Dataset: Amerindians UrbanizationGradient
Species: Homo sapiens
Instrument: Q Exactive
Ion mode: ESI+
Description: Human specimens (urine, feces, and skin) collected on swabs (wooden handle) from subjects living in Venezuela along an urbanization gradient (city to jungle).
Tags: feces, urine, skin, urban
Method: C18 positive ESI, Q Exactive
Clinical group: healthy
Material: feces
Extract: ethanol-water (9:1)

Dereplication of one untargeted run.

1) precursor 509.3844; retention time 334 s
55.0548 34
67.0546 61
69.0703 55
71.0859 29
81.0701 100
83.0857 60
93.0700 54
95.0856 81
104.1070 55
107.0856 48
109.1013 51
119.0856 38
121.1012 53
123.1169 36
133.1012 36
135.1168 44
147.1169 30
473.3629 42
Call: Ion C30H53O6+, likely [M+H]+ of C30H52O6; structure open. Estimated probability 0.95.
Peak assignments: 55.0548 C4H7+ | 67.0546 C5H7+ | 69.0703 C5H9+ | 71.0859 C5H11+ | 81.0701 C6H9+ | 83.0857 C6H11+ | 93.0700 C7H9+ | 95.0856 C7H11+ | 107.0856 C8H11+ | 109.1013 C8H13+ | 119.0856 C9H11+ | 123.1169 C9H15+ | 135.1168 C10H15+ | 147.1169 C11H15+ | 473.3629 C30H49O4+

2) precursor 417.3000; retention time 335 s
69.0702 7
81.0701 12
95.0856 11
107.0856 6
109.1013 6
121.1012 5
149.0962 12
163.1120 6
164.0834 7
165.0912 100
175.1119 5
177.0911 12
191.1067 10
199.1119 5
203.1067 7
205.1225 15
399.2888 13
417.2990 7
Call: The ion is C26H41O4+. Likely class: Prenol lipids. Estimated probability 1.00.
Peak assignments: 69.0702 C5H9+ | 81.0701 C6H9+ | 95.0856 C7H11+ | 107.0856 C8H11+ | 109.1013 C8H13+ | 149.0962 C10H13O+ | 163.1120 C11H15O+ | 165.0912 C10H13O2+ | 175.1119 C12H15O+ | 177.0911 C11H13O2+ | 191.1067 C12H15O2+ | 199.1119 C14H15O+ | 203.1067 C13H15O2+ | 205.1225 C13H17O2+ | 399.2888 C26H39O3+ | 417.2990 C26H41O4+ precursor

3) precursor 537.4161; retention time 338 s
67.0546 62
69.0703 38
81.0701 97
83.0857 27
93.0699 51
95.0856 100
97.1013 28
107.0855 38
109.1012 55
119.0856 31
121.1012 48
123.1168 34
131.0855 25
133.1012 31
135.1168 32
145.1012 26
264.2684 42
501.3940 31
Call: Best ion formula, uncertain: C32H57O6+. Another ion of the same compound would help confirm this. Estimated probability 0.81.
Peak assignments: 67.0546 C5H7+ | 69.0703 C5H9+ | 81.0701 C6H9+ | 83.0857 C6H11+ | 93.0699 C7H9+ | 95.0856 C7H11+ | 97.1013 C7H13+ | 107.0855 C8H11+ | 109.1012 C8H13+ | 119.0856 C9H11+ | 123.1168 C9H15+ | 131.0855 C10H11+ | 135.1168 C10H15+ | 145.1012 C11H13+ | 501.3940 C32H53O4+

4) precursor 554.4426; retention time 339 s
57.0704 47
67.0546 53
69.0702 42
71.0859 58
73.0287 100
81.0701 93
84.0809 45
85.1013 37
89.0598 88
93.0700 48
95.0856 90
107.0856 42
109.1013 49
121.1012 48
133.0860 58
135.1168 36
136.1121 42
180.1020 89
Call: The ion is C32H60NO6+. Estimated probability 0.92.
Peak assignments: 57.0704 C4H9+ | 67.0546 C5H7+ | 69.0702 C5H9+ | 71.0859 C5H11+ | 73.0287 C3H5O2+ | 81.0701 C6H9+ | 85.1013 C6H13+ | 93.0700 C7H9+ | 95.0856 C7H11+ | 107.0856 C8H11+ | 109.1013 C8H13+ | 135.1168 C10H15+ | 180.1020 C10H14NO2+

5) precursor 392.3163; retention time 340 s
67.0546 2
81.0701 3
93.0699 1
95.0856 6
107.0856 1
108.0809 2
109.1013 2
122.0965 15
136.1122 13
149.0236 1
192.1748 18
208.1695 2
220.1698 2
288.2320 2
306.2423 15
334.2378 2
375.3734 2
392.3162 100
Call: The ion is C24H42NO3+. Estimated probability 0.96.
Peak assignments: 67.0546 C5H7+ | 81.0701 C6H9+ | 93.0699 C7H9+ | 95.0856 C7H11+ | 107.0856 C8H11+ | 108.0809 C7H10N+ | 109.1013 C8H13+ | 122.0965 C8H12N+ | 136.1122 C9H14N+ | 149.0236 C8H5O3+ | 192.1748 C13H22N+ | 208.1695 C13H22NO+ | 220.1698 C14H22NO+ | 288.2320 C19H30NO+ | 306.2423 C19H32NO2+ | 334.2378 C20H32NO3+ | 392.3162 C24H42NO3+ precursor

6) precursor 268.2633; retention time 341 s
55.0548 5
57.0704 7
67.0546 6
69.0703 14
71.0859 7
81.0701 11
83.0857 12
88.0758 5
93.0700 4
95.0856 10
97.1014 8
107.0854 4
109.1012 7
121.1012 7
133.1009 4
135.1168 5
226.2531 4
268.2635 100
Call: The ion is C17H34NO+. Estimated probability 0.99.
Peak assignments: 55.0548 C4H7+ | 57.0704 C4H9+ | 67.0546 C5H7+ | 69.0703 C5H9+ | 71.0859 C5H11+ | 81.0701 C6H9+ | 83.0857 C6H11+ | 88.0758 C4H10NO+ | 93.0700 C7H9+ | 95.0856 C7H11+ | 97.1014 C7H13+ | 107.0854 C8H11+ | 109.1012 C8H13+ | 135.1168 C10H15+ | 226.2531 C15H32N+ | 268.2635 C17H34NO+ precursor

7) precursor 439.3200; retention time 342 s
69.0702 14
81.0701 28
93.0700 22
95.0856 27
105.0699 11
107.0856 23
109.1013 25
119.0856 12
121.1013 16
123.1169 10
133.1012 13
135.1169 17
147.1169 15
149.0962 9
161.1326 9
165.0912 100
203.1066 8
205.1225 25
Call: The ion is C29H43O3+. Estimated probability 1.00.
Peak assignments: 69.0702 C5H9+ | 81.0701 C6H9+ | 93.0700 C7H9+ | 95.0856 C7H11+ | 105.0699 C8H9+ | 107.0856 C8H11+ | 109.1013 C8H13+ | 119.0856 C9H11+ | 123.1169 C9H15+ | 135.1169 C10H15+ | 147.1169 C11H15+ | 149.0962 C10H13O+ | 161.1326 C12H17+ | 165.0912 C10H13O2+ | 203.1066 C13H15O2+ | 205.1225 C13H17O2+

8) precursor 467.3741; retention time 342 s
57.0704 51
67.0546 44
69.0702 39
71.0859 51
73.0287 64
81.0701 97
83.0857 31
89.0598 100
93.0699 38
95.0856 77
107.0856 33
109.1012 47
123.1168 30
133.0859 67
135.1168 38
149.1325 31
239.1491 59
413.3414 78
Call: The ion is C28H51O5+. Estimated probability 0.99.
Peak assignments: 57.0704 C4H9+ | 67.0546 C5H7+ | 69.0702 C5H9+ | 71.0859 C5H11+ | 73.0287 C3H5O2+ | 81.0701 C6H9+ | 83.0857 C6H11+ | 93.0699 C7H9+ | 95.0856 C7H11+ | 107.0856 C8H11+ | 109.1012 C8H13+ | 123.1168 C9H15+ | 135.1168 C10H15+ | 149.1325 C11H17+ | 413.3414 C28H45O2+

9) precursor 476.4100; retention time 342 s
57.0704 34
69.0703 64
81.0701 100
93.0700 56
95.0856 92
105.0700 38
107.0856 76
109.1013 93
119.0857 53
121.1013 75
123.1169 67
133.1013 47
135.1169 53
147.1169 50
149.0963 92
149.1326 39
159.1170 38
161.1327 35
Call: Ion C30H54NO3+, likely [M+NH4]+ of C30H50O3; structure open. Estimated probability 0.93.
Peak assignments: 57.0704 C4H9+ | 69.0703 C5H9+ | 81.0701 C6H9+ | 93.0700 C7H9+ | 95.0856 C7H11+ | 105.0700 C8H9+ | 107.0856 C8H11+ | 109.1013 C8H13+ | 119.0857 C9H11+ | 123.1169 C9H15+ | 135.1169 C10H15+ | 147.1169 C11H15+ | 149.0963 C10H13O+ | 149.1326 C11H17+ | 159.1170 C12H15+ | 161.1327 C12H17+

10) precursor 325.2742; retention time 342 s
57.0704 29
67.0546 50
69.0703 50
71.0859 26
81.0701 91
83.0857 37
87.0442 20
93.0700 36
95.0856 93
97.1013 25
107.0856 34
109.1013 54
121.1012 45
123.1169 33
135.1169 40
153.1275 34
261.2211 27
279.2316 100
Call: The ion is C20H37O3+. Estimated probability 1.00.
Peak assignments: 57.0704 C4H9+ | 67.0546 C5H7+ | 69.0703 C5H9+ | 71.0859 C5H11+ | 81.0701 C6H9+ | 83.0857 C6H11+ | 87.0442 C4H7O2+ | 93.0700 C7H9+ | 95.0856 C7H11+ | 97.1013 C7H13+ | 107.0856 C8H11+ | 109.1013 C8H13+ | 123.1169 C9H15+ | 135.1169 C10H15+ | 153.1275 C10H17O+ | 261.2211 C18H29O+ | 279.2316 C18H31O2+

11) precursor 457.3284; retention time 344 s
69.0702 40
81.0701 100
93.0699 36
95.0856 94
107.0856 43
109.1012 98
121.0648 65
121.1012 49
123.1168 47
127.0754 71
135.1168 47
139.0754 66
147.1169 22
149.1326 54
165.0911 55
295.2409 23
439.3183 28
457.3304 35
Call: The ion is C29H45O4+. Estimated probability 0.99.
Peak assignments: 69.0702 C5H9+ | 81.0701 C6H9+ | 93.0699 C7H9+ | 95.0856 C7H11+ | 107.0856 C8H11+ | 109.1012 C8H13+ | 121.0648 C8H9O+ | 123.1168 C9H15+ | 127.0754 C7H11O2+ | 135.1168 C10H15+ | 139.0754 C8H11O2+ | 147.1169 C11H15+ | 149.1326 C11H17+ | 165.0911 C10H13O2+ | 295.2409 C22H31+ | 439.3183 C29H43O3+ | 457.3304 C29H45O4+ precursor

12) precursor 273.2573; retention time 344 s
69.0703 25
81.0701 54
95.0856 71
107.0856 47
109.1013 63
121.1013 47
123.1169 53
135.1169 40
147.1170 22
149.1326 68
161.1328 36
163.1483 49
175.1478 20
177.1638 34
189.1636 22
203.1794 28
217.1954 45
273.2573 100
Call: The ion is C20H33+. Estimated probability 1.00.
Peak assignments: 69.0703 C5H9+ | 81.0701 C6H9+ | 95.0856 C7H11+ | 107.0856 C8H11+ | 109.1013 C8H13+ | 123.1169 C9H15+ | 135.1169 C10H15+ | 147.1170 C11H15+ | 149.1326 C11H17+ | 161.1328 C12H17+ | 163.1483 C12H19+ | 175.1478 C13H19+ | 177.1638 C13H21+ | 189.1636 C14H21+ | 203.1794 C15H23+ | 217.1954 C16H25+ | 273.2573 C20H33+ precursor

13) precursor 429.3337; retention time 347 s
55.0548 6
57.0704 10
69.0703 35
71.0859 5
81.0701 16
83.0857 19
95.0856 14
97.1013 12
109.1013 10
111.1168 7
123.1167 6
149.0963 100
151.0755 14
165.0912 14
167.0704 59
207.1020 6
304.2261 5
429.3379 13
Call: The ion is C28H45O3+. Estimated probability 0.99.
Peak assignments: 55.0548 C4H7+ | 57.0704 C4H9+ | 69.0703 C5H9+ | 71.0859 C5H11+ | 81.0701 C6H9+ | 83.0857 C6H11+ | 95.0856 C7H11+ | 97.1013 C7H13+ | 109.1013 C8H13+ | 111.1168 C8H15+ | 123.1167 C9H15+ | 149.0963 C10H13O+ | 151.0755 C9H11O2+ | 165.0912 C10H13O2+ | 167.0704 C9H11O3+ | 207.1020 C12H15O3+ | 429.3379 C28H45O3+ precursor

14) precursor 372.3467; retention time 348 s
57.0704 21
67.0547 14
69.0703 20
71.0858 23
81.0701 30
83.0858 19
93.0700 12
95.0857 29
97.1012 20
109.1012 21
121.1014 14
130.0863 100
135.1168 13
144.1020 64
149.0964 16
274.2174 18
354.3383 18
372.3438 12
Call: Ion C22H46NO3+, likely [M+H]+ of C22H45NO3; structure open. Estimated probability 0.88.
Peak assignments: 57.0704 C4H9+ | 67.0547 C5H7+ | 69.0703 C5H9+ | 71.0858 C5H11+ | 81.0701 C6H9+ | 83.0858 C6H11+ | 93.0700 C7H9+ | 95.0857 C7H11+ | 97.1012 C7H13+ | 109.1012 C8H13+ | 130.0863 C6H12NO2+ | 135.1168 C10H15+ | 144.1020 C7H14NO2+ | 149.0964 C10H13O+ | 354.3383 C22H44NO2+ | 372.3438 C22H46NO3+ precursor
Structure candidates for C22H45NO3 [M+H]+, most likely first: CCCCCCCCCCCCCCCCCCNC(C(=O)O)C(C)O: 0.44 | not listed: 0.56

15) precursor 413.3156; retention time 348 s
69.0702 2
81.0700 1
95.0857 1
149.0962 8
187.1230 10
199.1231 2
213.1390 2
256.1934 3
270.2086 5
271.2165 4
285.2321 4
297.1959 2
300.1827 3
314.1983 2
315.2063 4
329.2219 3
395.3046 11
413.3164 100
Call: Best ion formula, uncertain: C26H41N2O2+. Estimated probability 0.69.
Peak assignments: 69.0702 C5H9+ | 81.0700 C6H9+ | 95.0857 C7H11+ | 149.0962 C10H13O+ | 187.1230 C12H15N2+ | 199.1231 C13H15N2+ | 213.1390 C14H17N2+ | 256.1934 C17H24N2+• | 270.2086 C18H26N2+• | 271.2165 C18H27N2+ | 285.2321 C19H29N2+ | 297.1959 C19H25N2O+ | 300.1827 C18H24N2O2+• | 314.1983 C19H26N2O2+• | 315.2063 C19H27N2O2+ | 329.2219 C20H29N2O2+ | 395.3046 C26H39N2O+ | 413.3164 C26H41N2O2+ precursor

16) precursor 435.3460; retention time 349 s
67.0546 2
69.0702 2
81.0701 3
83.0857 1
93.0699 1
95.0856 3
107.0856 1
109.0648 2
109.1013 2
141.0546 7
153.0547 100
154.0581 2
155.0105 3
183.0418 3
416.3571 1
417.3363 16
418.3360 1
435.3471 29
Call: The ion is C27H47O4+. Estimated probability 1.00.
Peak assignments: 141.0546 C7H9O3+ | 153.0547 C8H9O3+ | 417.3363 C27H45O3+ | 435.3471 C27H47O4+ precursor

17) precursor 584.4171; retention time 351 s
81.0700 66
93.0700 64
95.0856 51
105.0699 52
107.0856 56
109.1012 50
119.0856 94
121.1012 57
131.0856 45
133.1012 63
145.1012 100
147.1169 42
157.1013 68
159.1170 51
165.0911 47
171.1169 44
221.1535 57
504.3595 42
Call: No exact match. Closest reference: alisol A 24-acetate, CC(=O)OC(C(O)CC(C)C1=C2CC(O)C3C4(C)CCC(=O)C(C)(C)C4CCC3(C)C2(C)CC1)C(C)(C)O ([M+NH4]+ 550.4102), shifted by +34.0055 (+H2O2). Ion C32H58NO8+, neutral C32H54O8. The link is tentative.
Peak assignments: 81.0700 C6H9+ | 93.0700 C7H9+ | 95.0856 C7H11+ | 105.0699 C8H9+ | 107.0856 C8H11+ | 109.1012 C8H13+ | 119.0856 C9H11+ | 131.0856 C10H11+ | 145.1012 C11H13+ | 147.1169 C11H15+ | 157.1013 C12H13+ | 159.1170 C12H15+ | 165.0911 C10H13O2+ | 171.1169 C13H15+ | 221.1535 C14H21O2+

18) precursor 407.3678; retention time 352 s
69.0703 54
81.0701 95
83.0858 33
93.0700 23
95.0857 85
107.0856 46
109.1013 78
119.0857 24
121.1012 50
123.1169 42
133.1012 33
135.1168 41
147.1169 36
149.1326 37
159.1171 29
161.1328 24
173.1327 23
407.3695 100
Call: The ion is C30H47+. Estimated probability 0.97.
Peak assignments: 69.0703 C5H9+ | 81.0701 C6H9+ | 83.0858 C6H11+ | 93.0700 C7H9+ | 95.0857 C7H11+ | 107.0856 C8H11+ | 109.1013 C8H13+ | 119.0857 C9H11+ | 123.1169 C9H15+ | 135.1168 C10H15+ | 147.1169 C11H15+ | 149.1326 C11H17+ | 159.1171 C12H15+ | 161.1328 C12H17+ | 173.1327 C13H17+ | 407.3695 C30H47+ precursor

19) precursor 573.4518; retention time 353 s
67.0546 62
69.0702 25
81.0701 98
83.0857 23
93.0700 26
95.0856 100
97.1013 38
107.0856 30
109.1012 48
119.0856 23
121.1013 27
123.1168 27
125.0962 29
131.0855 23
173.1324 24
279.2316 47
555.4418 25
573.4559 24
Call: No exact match. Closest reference: 4,5,9,9,13,20,20-heptamethyl-24-oxahexacyclo[17.3.2.0<1,18>.0<4,17>.0<5,14>.0< 8,13>]tetracos-10-yl acetate, CC(=O)OC1CCC2(C)C(CCC3(C)C2CCC2C4C5OCC4(CCC5(C)C)CCC23C)C1(C)C ([M+H]+ 485.3989), shifted by +88.0524 (+C4H8O2). Formula C36H60O5, [M+H]+. The scaffold is a hypothesis.
Peak assignments: 67.0546 C5H7+ | 69.0702 C5H9+ | 81.0701 C6H9+ | 83.0857 C6H11+ | 93.0700 C7H9+ | 95.0856 C7H11+ | 97.1013 C7H13+ | 107.0856 C8H11+ | 109.1012 C8H13+ | 119.0856 C9H11+ | 123.1168 C9H15+ | 131.0855 C10H11+ | 279.2316 C18H31O2+ | 573.4559 C36H61O5+ precursor

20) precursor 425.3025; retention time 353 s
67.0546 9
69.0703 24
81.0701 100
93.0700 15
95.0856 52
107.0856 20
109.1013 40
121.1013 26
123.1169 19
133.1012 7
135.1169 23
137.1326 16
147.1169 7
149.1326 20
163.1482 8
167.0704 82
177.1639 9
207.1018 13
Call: Ion C28H41O3+, likely [M+H]+ of C28H40O3; structure open. Estimated probability 0.92.
Peak assignments: 67.0546 C5H7+ | 69.0703 C5H9+ | 81.0701 C6H9+ | 93.0700 C7H9+ | 95.0856 C7H11+ | 107.0856 C8H11+ | 109.1013 C8H13+ | 123.1169 C9H15+ | 135.1169 C10H15+ | 137.1326 C10H17+ | 147.1169 C11H15+ | 149.1326 C11H17+ | 163.1482 C12H19+ | 167.0704 C9H11O3+ | 177.1639 C13H21+ | 207.1018 C12H15O3+
Structure candidates for C28H40O3 [M+H]+, most likely first: COC1=CC(=O)C(C)=C(CC=C(C)CCC=C(C)CCC=C(C)CCC=C(C)C)C1=O: 0.45 | COC1=CC(=O)C(CC=C(C)CCC=C(C)CCC=C(C)CCC=C(C)C)=C(C)C1=O (in silico): 0.03 | not listed: 0.52

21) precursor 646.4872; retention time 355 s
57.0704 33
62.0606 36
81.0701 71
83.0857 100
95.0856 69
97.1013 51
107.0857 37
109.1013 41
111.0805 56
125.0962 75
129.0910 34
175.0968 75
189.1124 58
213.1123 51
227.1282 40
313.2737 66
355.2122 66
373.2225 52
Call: The ion is C35H68NO9+. Estimated probability 0.99.
Peak assignments: 57.0704 C4H9+ | 81.0701 C6H9+ | 83.0857 C6H11+ | 95.0856 C7H11+ | 97.1013 C7H13+ | 107.0857 C8H11+ | 109.1013 C8H13+ | 111.0805 C7H11O+ | 125.0962 C8H13O+ | 129.0910 C7H13O2+ | 175.0968 C8H15O4+ | 189.1124 C9H17O4+ | 213.1123 C11H17O4+ | 227.1282 C12H19O4+ | 313.2737 C19H37O3+ | 355.2122 C19H31O6+ | 373.2225 C19H33O7+

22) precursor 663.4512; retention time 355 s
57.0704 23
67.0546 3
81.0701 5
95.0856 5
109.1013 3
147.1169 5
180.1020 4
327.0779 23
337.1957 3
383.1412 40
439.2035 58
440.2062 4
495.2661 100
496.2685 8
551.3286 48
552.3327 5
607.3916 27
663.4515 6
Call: The ion is best explained as C42H64O4P+.
Peak assignments: 57.0704 C4H9+ | 81.0701 C6H9+ | 95.0856 C7H11+ | 147.1169 C11H15+ | 327.0779 C18H16O4P+ | 383.1412 C22H24O4P+ | 439.2035 C26H32O4P+ | 495.2661 C30H40O4P+ | 551.3286 C34H48O4P+ | 607.3916 C38H56O4P+ | 663.4515 C42H64O4P+ precursor

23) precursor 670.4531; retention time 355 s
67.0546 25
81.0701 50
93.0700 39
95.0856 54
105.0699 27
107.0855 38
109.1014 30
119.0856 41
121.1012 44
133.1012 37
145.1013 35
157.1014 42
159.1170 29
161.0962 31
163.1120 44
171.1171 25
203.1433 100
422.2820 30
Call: The ion is best explained as C36H64NO10+.
Peak assignments: 67.0546 C5H7+ | 81.0701 C6H9+ | 93.0700 C7H9+ | 95.0856 C7H11+ | 105.0699 C8H9+ | 107.0855 C8H11+ | 109.1014 C8H13+ | 119.0856 C9H11+ | 145.1013 C11H13+ | 157.1014 C12H13+ | 159.1170 C12H15+ | 161.0962 C11H13O+ | 163.1120 C11H15O+ | 171.1171 C13H15+ | 203.1433 C14H19O+

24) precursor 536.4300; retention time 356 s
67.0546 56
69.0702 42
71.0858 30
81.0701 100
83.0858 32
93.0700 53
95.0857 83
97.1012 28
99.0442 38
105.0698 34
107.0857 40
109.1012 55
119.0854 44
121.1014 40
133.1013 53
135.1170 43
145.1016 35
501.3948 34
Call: Level 3: related to the [M+NH4]+ ion of alisol A 24-acetate, CC(=O)OC(C(O)CC(C)C1=C2CC(O)C3C4(C)CCC(=O)C(C)(C)C4CCC3(C)C2(C)CC1)C(C)(C)O, with +H2 -O (-13.9793 Da). Likely C32H54O5, observed as [M+NH4]+. The link is tentative.
Peak assignments: 67.0546 C5H7+ | 69.0702 C5H9+ | 81.0701 C6H9+ | 83.0858 C6H11+ | 93.0700 C7H9+ | 95.0857 C7H11+ | 105.0698 C8H9+ | 107.0857 C8H11+ | 109.1012 C8H13+ | 119.0854 C9H11+ | 135.1170 C10H15+ | 145.1016 C11H13+

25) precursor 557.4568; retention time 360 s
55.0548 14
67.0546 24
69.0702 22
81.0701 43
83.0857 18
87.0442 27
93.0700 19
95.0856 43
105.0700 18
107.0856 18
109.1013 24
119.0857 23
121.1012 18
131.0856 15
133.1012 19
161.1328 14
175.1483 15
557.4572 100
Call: The ion is C36H61O4+. Estimated probability 1.00.
Peak assignments: 55.0548 C4H7+ | 67.0546 C5H7+ | 69.0702 C5H9+ | 81.0701 C6H9+ | 83.0857 C6H11+ | 87.0442 C4H7O2+ | 93.0700 C7H9+ | 95.0856 C7H11+ | 105.0700 C8H9+ | 107.0856 C8H11+ | 109.1013 C8H13+ | 119.0857 C9H11+ | 131.0856 C10H11+ | 161.1328 C12H17+ | 175.1483 C13H19+ | 557.4572 C36H61O4+ precursor

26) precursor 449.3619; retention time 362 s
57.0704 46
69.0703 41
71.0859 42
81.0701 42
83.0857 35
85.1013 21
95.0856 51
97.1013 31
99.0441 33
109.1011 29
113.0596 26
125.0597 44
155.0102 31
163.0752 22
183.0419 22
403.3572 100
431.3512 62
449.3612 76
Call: Best ion formula, uncertain: C28H49O4+. Estimated probability 0.89.
Peak assignments: 57.0704 C4H9+ | 69.0703 C5H9+ | 71.0859 C5H11+ | 81.0701 C6H9+ | 83.0857 C6H11+ | 85.1013 C6H13+ | 95.0856 C7H11+ | 97.1013 C7H13+ | 99.0441 C5H7O2+ | 109.1011 C8H13+ | 113.0596 C6H9O2+ | 125.0597 C7H9O2+ | 163.0752 C10H11O2+ | 403.3572 C27H47O2+ | 431.3512 C28H47O3+ | 449.3612 C28H49O4+ precursor

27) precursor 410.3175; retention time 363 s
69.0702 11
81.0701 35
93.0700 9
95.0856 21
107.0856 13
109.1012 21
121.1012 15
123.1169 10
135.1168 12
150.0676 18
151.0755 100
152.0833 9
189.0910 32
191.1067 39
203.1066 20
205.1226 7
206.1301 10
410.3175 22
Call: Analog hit: delta-Tocotrienol | CC(C)=CCCC(C)=CCCC(C)=CCCC1(C)CCc2cc(O)cc(C)c2O1 | [M]+ | delta +14.0157 | +CH2. That gives C28H42O2+. Likely change: one more CH2 (methylated form or homolog). The formula is firmer than the structure.
Peak assignments: 69.0702 C5H9+ | 81.0701 C6H9+ | 93.0700 C7H9+ | 95.0856 C7H11+ | 107.0856 C8H11+ | 109.1012 C8H13+ | 123.1169 C9H15+ | 135.1168 C10H15+ | 151.0755 C9H11O2+ | 189.0910 C12H13O2+ | 191.1067 C12H15O2+ | 203.1066 C13H15O2+ | 206.1301 C13H18O2+• | 410.3175 C28H42O2+ precursor

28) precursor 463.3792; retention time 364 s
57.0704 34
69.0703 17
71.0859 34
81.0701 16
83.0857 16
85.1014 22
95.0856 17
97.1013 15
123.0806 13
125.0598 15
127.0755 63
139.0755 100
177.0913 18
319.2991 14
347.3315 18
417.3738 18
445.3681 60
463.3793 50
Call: The ion is C29H51O4+. Estimated probability 0.98.
Peak assignments: 57.0704 C4H9+ | 69.0703 C5H9+ | 71.0859 C5H11+ | 81.0701 C6H9+ | 83.0857 C6H11+ | 85.1014 C6H13+ | 95.0856 C7H11+ | 97.1013 C7H13+ | 123.0806 C8H11O+ | 125.0598 C7H9O2+ | 127.0755 C7H11O2+ | 139.0755 C8H11O2+ | 177.0913 C11H13O2+ | 319.2991 C22H39O+ | 347.3315 C24H43O+ | 417.3738 C28H49O2+ | 445.3681 C29H49O3+ | 463.3793 C29H51O4+ precursor

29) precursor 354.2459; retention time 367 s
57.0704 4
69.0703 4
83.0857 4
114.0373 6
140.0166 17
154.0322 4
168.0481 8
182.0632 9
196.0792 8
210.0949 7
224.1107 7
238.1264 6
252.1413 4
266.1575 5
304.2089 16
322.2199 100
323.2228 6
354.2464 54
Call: Ion C20H36NO2S+, likely [M+H]+ of C20H35NO2S; structure open. Estimated probability 0.98.
Peak assignments: 57.0704 C4H9+ | 69.0703 C5H9+ | 83.0857 C6H11+ | 114.0373 C5H8NS+ | 140.0166 C6H6NOS+ | 154.0322 C7H8NOS+ | 168.0481 C8H10NOS+ | 182.0632 C9H12NOS+ | 196.0792 C10H14NOS+ | 210.0949 C11H16NOS+ | 224.1107 C12H18NOS+ | 238.1264 C13H20NOS+ | 252.1413 C14H22NOS+ | 266.1575 C15H24NOS+ | 304.2089 C19H30NS+ | 322.2199 C19H32NOS+ | 354.2464 C20H36NO2S+ precursor
